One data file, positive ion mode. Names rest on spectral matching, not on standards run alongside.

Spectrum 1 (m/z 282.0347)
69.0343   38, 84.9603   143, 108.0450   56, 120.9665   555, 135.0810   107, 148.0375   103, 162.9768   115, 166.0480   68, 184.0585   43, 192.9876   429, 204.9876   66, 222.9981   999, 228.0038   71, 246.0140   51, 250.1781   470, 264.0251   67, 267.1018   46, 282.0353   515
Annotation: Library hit: Glucosamine 6-phosphate; C6H14NO8P; [M+Na]+; NC1C(O)OC(COP(=O)(O)O)C(O)C1O. Isomers are not excluded.

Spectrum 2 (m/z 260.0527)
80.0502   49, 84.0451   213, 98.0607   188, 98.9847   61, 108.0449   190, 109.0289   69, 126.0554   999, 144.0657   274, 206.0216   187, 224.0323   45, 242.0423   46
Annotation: Glucosamine 6-phosphate, C6H14NO8P, [M+H]+, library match (level 2). SMILES NC1C(O)OC(COP(=O)(O)O)C(O)C1O Isomers are not excluded.

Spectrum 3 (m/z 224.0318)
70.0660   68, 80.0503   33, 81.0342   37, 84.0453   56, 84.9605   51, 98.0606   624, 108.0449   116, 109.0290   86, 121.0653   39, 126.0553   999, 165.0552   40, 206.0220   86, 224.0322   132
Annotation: Composition C6H11NO6P+; not identified further. Estimated probability 1.00.

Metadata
Acquired on: Q Exactive
Preparation in this study: Chemical standards in a 96-well plate, analysed by LC-MS/MS on a Q Exactive, positive mode (p).
Run type: standard
Method: Q Exactive, positive mode, LC-MS/MS
Title: MSMS-Chooser - GNPS00006
MassIVE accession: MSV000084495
